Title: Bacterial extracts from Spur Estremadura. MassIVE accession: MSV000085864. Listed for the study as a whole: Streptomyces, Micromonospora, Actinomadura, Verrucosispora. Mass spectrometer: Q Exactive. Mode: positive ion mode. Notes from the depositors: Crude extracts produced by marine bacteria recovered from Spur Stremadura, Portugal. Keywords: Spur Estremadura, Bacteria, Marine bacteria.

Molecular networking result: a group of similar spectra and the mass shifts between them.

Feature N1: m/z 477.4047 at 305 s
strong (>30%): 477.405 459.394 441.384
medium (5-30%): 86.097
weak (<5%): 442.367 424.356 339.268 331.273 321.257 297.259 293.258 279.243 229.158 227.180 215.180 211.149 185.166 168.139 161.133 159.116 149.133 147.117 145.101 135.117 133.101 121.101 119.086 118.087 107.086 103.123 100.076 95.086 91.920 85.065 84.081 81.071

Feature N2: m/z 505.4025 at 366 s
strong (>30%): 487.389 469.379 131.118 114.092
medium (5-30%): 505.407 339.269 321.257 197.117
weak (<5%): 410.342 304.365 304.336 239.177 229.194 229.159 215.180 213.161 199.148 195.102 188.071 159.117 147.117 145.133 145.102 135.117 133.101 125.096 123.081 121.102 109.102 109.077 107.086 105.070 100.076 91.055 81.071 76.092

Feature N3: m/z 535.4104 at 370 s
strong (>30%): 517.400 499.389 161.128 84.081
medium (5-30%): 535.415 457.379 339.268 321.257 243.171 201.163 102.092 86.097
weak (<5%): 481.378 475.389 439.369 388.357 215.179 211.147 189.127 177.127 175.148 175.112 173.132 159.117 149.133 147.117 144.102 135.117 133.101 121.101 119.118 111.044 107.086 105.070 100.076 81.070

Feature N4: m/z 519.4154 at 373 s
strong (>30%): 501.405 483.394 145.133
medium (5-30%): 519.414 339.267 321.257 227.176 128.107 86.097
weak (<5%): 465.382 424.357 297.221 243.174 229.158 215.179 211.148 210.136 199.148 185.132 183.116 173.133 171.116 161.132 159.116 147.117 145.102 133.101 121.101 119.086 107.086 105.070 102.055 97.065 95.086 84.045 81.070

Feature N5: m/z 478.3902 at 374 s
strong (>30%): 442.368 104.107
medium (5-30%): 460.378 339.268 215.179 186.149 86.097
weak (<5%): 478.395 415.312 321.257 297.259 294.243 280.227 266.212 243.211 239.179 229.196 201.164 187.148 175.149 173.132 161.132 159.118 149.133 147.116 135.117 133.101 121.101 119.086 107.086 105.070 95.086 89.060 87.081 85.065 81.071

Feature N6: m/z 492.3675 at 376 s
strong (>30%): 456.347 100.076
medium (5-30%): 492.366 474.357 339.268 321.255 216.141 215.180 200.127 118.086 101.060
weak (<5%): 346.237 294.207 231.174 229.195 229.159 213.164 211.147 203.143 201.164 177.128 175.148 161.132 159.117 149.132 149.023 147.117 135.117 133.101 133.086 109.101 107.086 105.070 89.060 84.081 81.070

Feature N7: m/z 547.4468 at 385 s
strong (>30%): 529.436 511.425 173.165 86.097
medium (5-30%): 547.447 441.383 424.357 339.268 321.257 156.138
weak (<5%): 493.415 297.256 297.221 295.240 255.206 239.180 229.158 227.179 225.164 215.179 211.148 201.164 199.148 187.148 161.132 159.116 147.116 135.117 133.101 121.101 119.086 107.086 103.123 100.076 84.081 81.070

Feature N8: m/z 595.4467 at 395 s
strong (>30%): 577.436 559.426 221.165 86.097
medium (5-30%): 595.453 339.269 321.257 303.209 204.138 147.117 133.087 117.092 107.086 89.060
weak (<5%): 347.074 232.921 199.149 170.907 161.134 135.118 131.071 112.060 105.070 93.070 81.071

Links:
N6 - N5: 13.977 (+O -H2)
N7 - N5: 69.057 (+C4H7N)
N4 - N5: 41.025 (+C2H3N)
N5 - N1: 0.985 (+O -HN)
N8 - N5: 117.057 (+C8H7N)
N3 - N5: 57.020 (+C2H3NO)
N2 - N5: 27.012 (+CHN)

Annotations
N6: The precursor loses H2O (water) to 474.357, H4O2 (two waters) to 456.347. Level 3: C29H49NO5 | [M+H]+ | Val-DCA or isomer | CC(C)C(NC(=O)CCC(C)C1CCC2C3CCC4CC(O)CCC4(C)C3CC(O)C12C)C(=O)O Alternative with the same formula: Val-UDCA (CC(C)C(NC(=O)CCC(C)C1CCC2C3C(O)CC4CC(O)CCC4(C)C3CCC12C)C(=O)O).
N5: Fragments: 460.378 C29H50NO3+, 442.368 C29H48NO2+, 215.179 C16H23+, 186.149 C10H20NO2+, 104.107 C5H14NO+, 86.097 C5H12N+. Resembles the [M+H]+ spectrum of a known compound (CC(CCC(=O)OCC(C)(C)N)C1CCC2C3C(O)CC4CC(O)CCC4(C)C3CCC12C, m/z 464.3734); the precursor differs by +CH2. Likely C29H51NO4, observed as [M+H]+. Probably one more CH2 (methylated form or homolog); the site is not known. The scaffold is a hypothesis.
N7: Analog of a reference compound (CC(CCC(=O)NCCCCCN)C1CCC2C3CCC4CC(O)CCC4(C)C3CC(O)C12C); mass difference +70.0419, +C4H6O. Likely C33H58N2O4, observed as [M+H]+. The link is tentative.
N4: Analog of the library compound (CC(CCC(=O)N1CCNCC1)C1CCC2C3CCC4CC(O)CCC4(C)C3CC(O)C12C); mass difference +58.0419, +C3H6O. So [M+H]+ of C31H54N2O4. The scaffold is a hypothesis.
N1: Likely formula C29H52N2O3 ([M+H]+, ion C29H53N2O3+). Likely class: Steroids and steroid derivatives.
N8: Ion formula probably C37H59N2O4+.
N3: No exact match. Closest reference: a known compound, CC(CCC(=O)OCC(C)(C)N)C1CCC2C3C(O)CC4CC(O)CCC4(C)C3CCC12C ([M+H]+ 464.3734), shifted by +71.0371 (+C3H5NO). That gives C31H54N2O5 ([M+H]+). The link is tentative.
N2: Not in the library, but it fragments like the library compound (CC(CCC(=O)N1CCNCC1)C1CCC2C3CCC4CC(O)CCC4(C)C3CC(O)C12C) offset by +44.0262 = +C2H4O. That gives C30H52N2O4 ([M+H]+). The link is tentative.
